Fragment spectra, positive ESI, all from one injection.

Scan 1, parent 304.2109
223.169 | 100 C14H23O2+ loss of CH7NO3; 187.148 | 74 C14H19+ loss of CH11NO5; 205.159 | 62 C14H21O+ loss of CH9NO4; 95.085 | 31 C7H11+; 81.070 | 29 C6H9+; 251.164 | 27 C15H23O3+ loss of 2 H2O + NH3; 121.101 | 20 C9H13+ loss of C6H17NO5; 273.159 | 18; 269.174 | 18 C15H25O4+ loss of H2O + NH3; 109.101 | 15 C8H13+ loss of C7H17NO5; 233.154 | 13 C15H21O2+ loss of H9NO3; 107.086 | 11 C8H11+ loss of C7H19NO5; 251.200 | 11; 67.055 | 11 C5H7+; 131.085 | 7 C10H11+ loss of C5H19NO5; 163.148 | 7 C12H19+ loss of C3H11NO5; 145.101 | 7 C11H13+ loss of C4H17NO5; 269.210 | 7; 119.086 | 7 C9H11+ loss of C6H19NO5; 93.070 | 6 C7H9+; 165.128 | 6 C11H17O+ loss of C4H13NO4; 167.143 | 6 C11H19O+ loss of C4H11NO4; 123.117 | 6 C9H15+ loss of C6H15NO5; 123.080 | 6 C8H11O+ loss of C7H19NO4; 224.172 | 5; 127.112 | 5 C8H15O+ loss of C7H15NO4; 125.096 | 5 C8H13O+ loss of C7H17NO4; 147.117 | 5 C11H15+ loss of C4H15NO5
Ion C15H30NO5+, likely [M+NH4]+ of C15H26O5; structure open. RT 180 s.

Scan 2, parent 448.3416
101.060 | 100 C5H9O2+; 255.210 | 79 C19H27+ loss of C8H19NO4; 430.332 | 55 C27H44NO3+ loss of H2O; 285.257 | 44 C21H33+ loss of C6H13NO4; 129.055 | 40 C6H9O3+; 448.343 | 37 C27H46NO4+ precursor; 395.295 | 19 C27H39O2+ loss of 2 H2O + NH3; 121.101 | 18 C9H13+; 55.055 | 18 C4H7+; 107.085 | 16 C8H11+; 135.117 | 15 C10H15+; 81.070 | 12 C6H9+; 147.117 | 12 C11H15+; 109.101 | 12 C8H13+; 95.085 | 12 C7H11+; 175.148 | 11 C13H19+; 161.132 | 11 C12H17+; 189.164 | 11 C14H21+; 159.117 | 11 C12H15+; 149.132 | 10 C11H17+; 83.049 | 10 C5H7O+; 133.101 | 10 C10H13+; 145.101 | 10 C11H13+; 273.221 | 10 C19H29O+ loss of C8H17NO3; 173.132 | 9 C13H17+; 413.304 | 8 C27H41O3+ loss of H2O + NH3; 253.196 | 7; 93.070 | 7 C7H9+
Tentative composition C27H46NO4+. RT 178 s.

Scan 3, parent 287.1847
269.174 | 100 C15H25O4+ loss of H2O; 233.154 | 74 C15H21O2+ loss of 3 H2O; 95.086 | 68 C7H11+ loss of C8H16O5; 81.070 | 63 C6H9+; 187.148 | 52 C14H19+ loss of CH8O5; 251.164 | 50 C15H23O3+ loss of 2 H2O; 109.101 | 49 C8H13+ loss of C7H14O5; 149.096 | 45 C10H13O+ loss of C5H14O4; 131.086 | 42 C10H11+ loss of C5H16O5; 107.086 | 39 C8H11+ loss of C7H16O5; 215.143 | 39 C15H19O+ loss of H8O4; 93.070 | 38 C7H9+ loss of C8H18O5; 121.101 | 36 C9H13+ loss of C6H14O5; 135.080 | 34 C9H11O+ loss of C6H16O4; 197.132 | 33 C15H17+ loss of H10O5; 67.055 | 31 C5H7+; 205.159 | 30 C14H21O+ loss of CH6O4; 121.065 | 27; 223.169 | 26 C14H23O2+ loss of CH2O2 + H2O; 91.054 | 25 C7H7+ loss of C8H20O5; 119.085 | 24 C9H11+ loss of C6H16O5; 165.128 | 24; 133.101 | 22 C10H13+ loss of C5H14O5; 251.200 | 22; 145.101 | 22 C11H13+ loss of C4H14O5; 173.133 | 22 C13H17+ loss of C2H10O5; 105.070 | 21 C8H9+ loss of C7H18O5; 137.096 | 21 C9H13O+ loss of C6H14O4
Level 3: related to the [M+H]+ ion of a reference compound, O=C(O)CCCCCCCCCCC(=O)CCCCC(=O)O, with -C2H4 (-28.0313 Da). Formula C15H26O5, [M+H]+. Treat the relationship as a lead only. RT 178 s.

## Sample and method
Source given for the study: environmental samples
MS platform: Q Exactive
Preparation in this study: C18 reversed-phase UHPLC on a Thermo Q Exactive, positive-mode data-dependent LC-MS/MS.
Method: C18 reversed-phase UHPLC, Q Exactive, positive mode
Data set: EMP 500 Metabolomics
Accession: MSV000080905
